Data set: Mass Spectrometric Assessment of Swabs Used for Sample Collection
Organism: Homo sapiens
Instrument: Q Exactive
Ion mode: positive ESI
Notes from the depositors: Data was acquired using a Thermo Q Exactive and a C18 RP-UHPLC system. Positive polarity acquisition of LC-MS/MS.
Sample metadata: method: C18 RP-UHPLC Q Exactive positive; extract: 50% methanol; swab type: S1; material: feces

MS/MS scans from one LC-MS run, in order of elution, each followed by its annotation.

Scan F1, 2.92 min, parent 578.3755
87.044 31.9 = C4H7O2+
89.060 100.0 = C4H9O2+
103.039 64.7 = C4H7O3+
131.070 10.5 = C6H11O3+
133.086 55.2
147.065 11.8 = C6H11O4+
175.097 5.5 = C8H15O4+
177.112 11.3
191.091 7.0 = C8H15O5+
447.349 3.9
Ion C25H56NO13+, likely [M+NH4]+ of C25H52O13; structure open. Estimated probability 0.99.
Possible structures for C25H52O13 [M+NH4]+ (probability): 49% COCCOCCOCCOCCOCCOCCOCCOCCOCCOCCOCCOCCO; 3% CC(O)COCCOCCOCCOCCOCCOCCOCCOCCOCCOCCOCCO; 48% something else

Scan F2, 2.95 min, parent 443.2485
59.050 31.7 = C3H7O+
73.029 37.5 = C3H5O2+
87.044 10.2 = C4H7O2+
89.060 77.7 = C4H9O2+
103.039 3.2
115.075 3.7
117.055 100.0 = C5H9O3+
133.086 37.4
161.081 6.6 = C7H13O4+
177.112 5.6
Ion C19H39O11+, likely [M+H]+ of C19H38O11; structure open. Estimated probability 0.96.
Possible structures for C19H38O11 [M+H]+ (probability): 43% COC(=O)COCCOCCOCCOCCOCCOCCOCCOCCO; 10% O=C(O)CCOCCOCCOCCOCCOCCOCCOCCOCCO; 47% something else

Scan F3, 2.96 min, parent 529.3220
81.034 12.5 = C5H5O+
83.049 14.4 = C5H7O+
86.096 8.3
87.044 61.0 = C4H7O2+
89.060 100.0 = C4H9O2+
103.039 8.6 = C4H7O3+
105.070 8.3 = C8H9+
133.086 38.8
185.133 11.1 = C14H17+
267.105 12.9
The ion is C24H49O12+. Estimated probability 0.98.
Possible structures (probability): 25% dodecaethylene glycol, OCCOCCOCCOCCOCCOCCOCCOCCOCCOCCOCCOCCO as [M+H-H2O]+; 23% C=COCCOCCOCCOCCOCCOCCOCCOCCOCCOCCOCCO as [M+H]+; 9% CCOCCOCCOCCOCCOCCOCCOCCOCCOCCOCCC(=O)OC as [M+H]+; 4% 18-Crown-6, C1COCCOCCOCCOCCOCCO1 as [2M+H]+; 3% C1COCCOCCOCCOCCOCCOCCOCCOCCOCCOCCOCCO1 as [M+H]+; 36% something else

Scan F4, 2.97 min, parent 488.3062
59.050 15.2 = C3H7O+
73.029 4.6 = C3H5O2+
87.044 17.7 = C4H7O2+
89.060 57.0 = C4H9O2+
103.039 16.2 = C4H7O3+
117.055 100.0 = C5H9O3+
133.086 43.1
161.081 13.4 = C7H13O4+
177.113 11.1
488.305 8.5 = C21H46NO11+ precursor
Ion C21H46NO11+, likely [M+NH4]+ of C21H42O11; structure open. Likely class: Carboxylic acids and derivatives. Estimated probability 0.98.
Possible structures for C21H42O11 [M+NH4]+ (probability): 40% CCOCCOCCOCCOCCOCCOCCOCCOCCOCC(=O)OC; 25% CCOC(=O)CCOCCOCCOCCOCCOCCOCCOCCOCCO; 35% something else

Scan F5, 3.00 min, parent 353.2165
73.065 3.8
87.044 19.4 = C4H7O2+
89.060 100.0 = C4H9O2+
90.063 1.6
107.070 2.4
117.091 2.3
131.070 3.4
133.086 34.4
177.112 4.1
271.136 1.0
The ion is C16H33O8+. Estimated probability 1.00.
Possible structures (probability): 40% Octaethylene glycol, OCCOCCOCCOCCOCCOCCOCCOCCO as [M+H-H2O]+; 39% 1,4,7,10,13,16,19,22-octaoxacyclotetracosane, C1COCCOCCOCCOCCOCCOCCOCCO1 as [M+H]+; 21% something else

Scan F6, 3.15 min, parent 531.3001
59.050 28.9 = C3H7O+
73.029 66.2 = C3H5O2+
87.044 13.8 = C4H7O2+
89.060 94.4 = C4H9O2+
103.039 4.1 = C4H7O3+
117.055 100.0 = C5H9O3+
131.070 3.2
133.086 40.9
161.081 7.1 = C7H13O4+
177.112 8.1
The ion is C23H47O13+. Estimated probability 0.99.

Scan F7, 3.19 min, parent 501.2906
73.029 2.8
73.065 1.1
87.044 100.0 = C4H7O2+
88.048 1.9
89.060 27.4 = C4H9O2+
113.060 2.2
115.075 6.6 = C6H11O2+
131.070 3.1
133.086 13.1
177.112 2.4
The ion is C22H45O12+. Estimated probability 0.95.

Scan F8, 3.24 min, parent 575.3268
59.050 25.1 = C3H7O+
73.029 36.7 = C3H5O2+
81.034 7.8 = C5H5O+
87.044 18.8 = C4H7O2+
89.060 83.1 = C4H9O2+
103.039 6.5 = C4H7O3+
117.055 100.0 = C5H9O3+
133.086 40.5
161.081 8.2 = C7H13O4+
177.112 8.9
The ion is C25H51O14+. Likely class: Carboxylic acids and derivatives. Estimated probability 0.95.

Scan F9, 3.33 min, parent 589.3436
73.029 2.0
79.054 1.3
81.034 1.6
87.044 100.0 = C4H7O2+
88.047 1.8
89.060 29.1 = C4H9O2+
115.075 4.8 = C6H11O2+
131.070 3.4
133.086 15.2
177.112 2.6
The ion is C26H53O14+. Estimated probability 0.97.

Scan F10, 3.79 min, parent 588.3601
79.054 8.2 = C6H7+
81.034 10.8 = C5H5O+
83.049 8.8 = C5H7O+
83.086 7.2 = C6H11+
89.060 27.7 = C4H9O2+
133.086 14.1
183.102 6.2 = C10H15O3+
201.112 100.0 = C10H17O4+
245.138 16.8 = C12H21O5+
289.164 11.1 = C14H25O6+
Ion C26H54NO13+, likely [M+NH4]+ of C26H50O13; structure open. Likely class: Fatty Acyls. Estimated probability 0.95.
Possible structures for C26H50O13 [M+NH4]+ (probability): 19% O=C(CCCCCCC(=O)OCCOCCOCCOCCOCCO)OCCOCCOCCOCCO (in silico); 81% something else

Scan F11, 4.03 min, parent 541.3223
79.055 9.8 = C6H7+
81.034 10.3 = C5H5O+
83.049 10.9 = C5H7O+
89.060 29.0 = C4H9O2+
97.101 8.1 = C7H13+
125.096 9.0 = C8H13O+
133.086 12.6
215.128 100.0 = C11H19O4+
259.154 13.0 = C13H23O5+
303.181 8.1 = C15H27O6+
Ion C25H49O12+, likely [M+H]+ of C25H48O12; structure open. Estimated probability 0.92.
Possible structures for C25H48O12 [M+H]+ (probability): 9% O=C(CCCCCCCC(=O)OCCOCCOCCOCCO)OCCOCCOCCOCCO (in silico); 7% O=C(O)CCCCCCCC(=O)OCCOCCOCCOCCOCCOCCOCCOCCO (in silico); 84% something else

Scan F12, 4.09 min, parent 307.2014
55.055 1.9
83.086 4.7 = C6H11+
122.097 37.6 = C8H12N+
126.091 7.6 = C7H12NO+
164.107 10.5 = C10H14NO+
182.118 100.0 = C10H16NO2+
183.121 4.0
247.181 19.2 = C15H23N2O+ (loss of C2H4O2)
289.191 1.5
307.202 7.0 = C17H27N2O3+ precursor
Tentative composition C17H27N2O3+. Estimated probability 0.51.

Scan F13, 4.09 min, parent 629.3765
79.054 7.3 = C6H7+
81.034 8.2 = C5H5O+
83.049 6.0 = C5H7O+
89.060 33.2 = C4H9O2+
97.101 8.3 = C7H13+
125.096 8.9 = C8H13O+
133.086 14.6
215.128 100.0 = C11H19O4+
259.154 14.2 = C13H23O5+
303.180 7.8 = C15H27O6+
The ion is C29H57O14+. Estimated probability 0.95.

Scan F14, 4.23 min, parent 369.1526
73.029 13.7 = C3H5O2+
89.060 16.4 = C4H9O2+
93.070 7.5 = C7H9+
105.070 7.2 = C8H9+
107.086 28.4 = C8H11+
149.096 28.3 = C10H13O+
189.089 14.0 = C10H14NaO2+
249.110 51.1 = C12H18NaO4+
309.131 61.7 = C14H22NaO6+ (loss of C2H4O2)
369.153 100.0 = C16H26NaO8+ precursor
Ion C16H26NaO8+, likely [M+Na]+ of C16H26O8; structure open. Estimated probability 0.95.

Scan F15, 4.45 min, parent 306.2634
58.066 4.6 = C3H8N+
74.060 3.5 = C3H8NO+
86.060 6.0 = C4H8NO+
88.076 9.0 = C4H10NO+
104.071 3.9 = C4H10NO2+
132.102 3.2 = C6H14NO2+
166.108 4.6 = C6H16NO4+
214.217 37.0 = C13H28NO+ (loss of C3H8O3)
258.243 13.2 = C15H32NO2+ (loss of CH4O2)
306.264 100.0 = C16H36NO4+ precursor
Tentative composition C16H36NO4+. Estimated probability 0.89.

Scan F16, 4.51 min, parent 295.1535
91.054 13.7 = C7H7+
105.070 22.1 = C8H9+
117.070 17.9 = C9H9+
129.070 14.5 = C10H9+
131.086 27.9 = C10H11+
133.101 37.4
142.078 22.6 = C11H10+•
157.101 14.3 = C12H13+
175.112 84.8 = C12H15O+
235.133 100.0 = C14H19O3+ (loss of C2H4O2)
Ion C16H23O5+, likely [M+H]+ of C16H22O5; structure open. Estimated probability 0.99.

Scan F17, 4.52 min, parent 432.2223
73.029 13.7 = C3H5O2+
89.060 37.7 = C4H9O2+
119.086 10.0 = C9H11+
128.083 12.7
131.086 10.2 = C10H11+
133.086 18.8
133.101 13.8
175.112 34.9 = C12H15O+
235.133 100.0 = C14H19O3+
295.154 8.1 = C16H23O5+
Ion C20H34NO9+, likely [M+NH4]+ of C20H30O9; structure open. Likely class: Carboxylic acids and derivatives. Estimated probability 0.95.

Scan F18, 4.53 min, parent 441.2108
71.050 100.0 = C4H7O+
73.029 39.8 = C3H5O2+
80.055 16.1
89.060 56.9 = C4H9O2+
95.086 19.3 = C7H11+
119.086 22.1 = C9H11+
133.086 25.6
321.168 30.5 = C16H26NaO5+
381.190 56.8 = C18H30NaO7+ (loss of C2H4O2)
441.211 95.5 = C20H34NaO9+ precursor
Ion C20H34NaO9+, likely [M+Na]+ of C20H34O9; structure open. Estimated probability 0.90.

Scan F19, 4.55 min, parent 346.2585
67.055 1.5
73.029 3.1
87.044 100.0 = C4H7O2+
89.060 5.0
93.070 1.6
95.086 1.4
105.070 1.3
133.086 1.5
180.102 2.6
260.222 10.1 = C14H30NO3+ (loss of C4H6O2)
The ion is C18H36NO5+. Estimated probability 0.99.

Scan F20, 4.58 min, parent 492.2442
89.060 29.2 = C4H9O2+
91.054 15.4 = C7H7+
95.049 16.7 = C6H7O+
105.070 19.9 = C8H9+
117.070 28.8 = C9H9+
131.086 18.5 = C10H11+
133.101 35.0
157.101 15.6 = C12H13+
175.112 67.9 = C12H15O+
235.133 100.0 = C14H19O3+
The ion is C22H38NO11+. Possibly formed in the source. Estimated probability 0.99.

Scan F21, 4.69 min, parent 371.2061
81.070 6.1 = C6H9+
83.049 100.0 = C5H7O+
89.060 81.4 = C4H9O2+
91.054 4.8 = C7H7+
93.070 6.2 = C7H9+
95.086 5.6 = C7H11+
131.086 12.0 = C10H11+
133.086 38.6
145.101 5.6 = C11H13+
177.113 7.9
Level 4: C19H31O7+.

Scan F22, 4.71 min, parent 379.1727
93.070 9.3 = C7H9+
105.070 8.7 = C8H9+
119.086 8.8 = C9H11+
135.117 9.1 = C10H15+
159.117 14.0 = C12H15+
177.128 9.6 = C12H17O+
259.131 13.0 = C14H20NaO3+
319.152 100.0 = C16H24NaO5+ (loss of C2H4O2)
320.155 9.0
379.173 73.4 = C18H28NaO7+ precursor
Ion C18H28NaO7+, likely [M+Na]+ of C18H28O7; structure open. Estimated probability 0.96.

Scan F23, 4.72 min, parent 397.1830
73.029 18.6 = C3H5O2+
81.070 15.0 = C6H9+
89.060 32.5 = C4H9O2+
95.086 12.7 = C7H11+
135.117 15.5 = C10H15+
177.128 13.0 = C12H17O+
217.120 18.2 = C12H18NaO2+
277.141 38.5 = C14H22NaO4+
337.162 51.8 = C16H26NaO6+ (loss of C2H4O2)
397.183 100.0 = C18H30NaO8+ precursor
Ion C18H30NaO8+, likely [M+Na]+ of C18H30O8; structure open. Estimated probability 0.99.

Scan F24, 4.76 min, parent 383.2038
71.049 13.3 = C4H7O+
81.070 19.1 = C6H9+
95.086 16.0 = C7H11+
99.080 11.4 = C6H11O+
107.086 11.0 = C8H11+
121.101 18.9 = C9H13+
163.148 13.1 = C12H19+
263.162 19.1 = C14H24NaO3+
323.183 52.2 = C16H28NaO5+ (loss of C2H4O2)
383.205 100.0 = C18H32NaO7+ precursor
Ion C18H32NaO7+, likely [M+Na]+ of C18H32O7; structure open. Estimated probability 0.94.

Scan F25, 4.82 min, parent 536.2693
81.070 23.7 = C6H9+
89.060 59.8 = C4H9O2+
93.070 26.8 = C7H9+
105.070 24.9 = C8H9+
119.086 27.1 = C9H11+
133.086 29.6
159.117 79.1 = C12H15+
183.117 32.0 = C14H15+
201.128 30.8 = C14H17O+
219.138 100.0 = C14H19O2+
Ion C24H42NO12+, likely [M+NH4]+ of C24H38O12; structure open. Estimated probability 0.93.

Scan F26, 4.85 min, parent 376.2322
79.054 23.0 = C6H7+
81.070 26.1 = C6H9+
89.060 22.9 = C4H9O2+
97.065 23.6 = C6H9O+
105.070 35.4 = C8H9+
119.086 28.0 = C9H11+
121.101 53.0 = C9H13+
161.133 100.0 = C12H17+
179.143 27.2 = C12H19O+
239.164 43.3 = C14H23O3+
Ion C18H34NO7+, likely [M+NH4]+ of C18H30O7; structure open. Estimated probability 0.96.

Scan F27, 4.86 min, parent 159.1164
57.070 4.4 = C4H9+
71.086 3.6 = C5H11+ (loss of C7H4)
91.054 5.4 = C7H7+ (loss of C5H8)
105.070 9.0 = C8H9+ (loss of C4H6)
117.070 21.1 = C9H9+ (loss of C3H6)
129.070 4.4 = C10H9+ (loss of C2H6)
130.078 4.1
131.086 46.2 = C10H11+ (loss of C2H4)
144.093 9.5 = C11H12+•
159.117 100.0 = C12H15+ precursor
The ion is C12H15+. Estimated probability 1.00.

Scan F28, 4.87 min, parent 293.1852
81.070 1.6
83.086 4.1 = C6H11+
91.054 1.5
108.081 34.6 = C7H10N+
126.092 6.8 = C7H12NO+
150.092 13.0 = C9H12NO+
168.102 100.0 = C9H14NO2+
169.105 4.2
275.174 3.0
293.184 3.7 = C16H25N2O3+ precursor
The ion is C16H25N2O3+. Estimated probability 0.98.

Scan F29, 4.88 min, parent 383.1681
79.054 42.8 = C6H7+
89.060 11.5 = C4H9O2+
93.070 65.6 = C7H9+
121.101 100.0 = C9H13+
145.101 19.6 = C11H13+
263.125 13.1 = C13H20NaO4+
322.172 20.2
323.147 62.3 = C15H24NaO6+ (loss of C2H4O2)
323.183 20.7
383.168 69.5 = C17H28NaO8+ precursor
Ion C17H28NaO8+, likely [M+Na]+ of C17H28O8; structure open. Likely class: Carboxylic acids and derivatives. Estimated probability 0.95.
Possible structures for C17H28O8 [M+Na]+ (probability): 6% 4,6,8-triacetyloxynonan-2-yl acetate, CC(=O)OC(C)CC(CC(CC(C)OC(C)=O)OC(C)=O)OC(C)=O; 4% [(2R,3R,4R,5S)-3,4,5-triacetyloxynonan-2-yl] acetate, CCCCC(OC(C)=O)C(OC(C)=O)C(OC(C)=O)C(C)OC(C)=O; 90% something else

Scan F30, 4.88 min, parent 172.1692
57.070 21.9 = C4H9+
60.045 45.9 = C2H6NO+
71.086 8.4 = C5H11+
72.045 1.8
89.071 1.9
131.086 1.9
143.086 1.8
148.968 3.3
149.940 2.0
172.170 100.0 = C10H22NO+ precursor
Ion C10H22NO+, likely [M+H]+ of C10H21NO; structure open. Estimated probability 0.93.
Possible structures for C10H21NO [M+H]+ (probability): 10% N-octan-3-ylacetamide, CCCCCC(CC)NC(C)=O; 90% something else
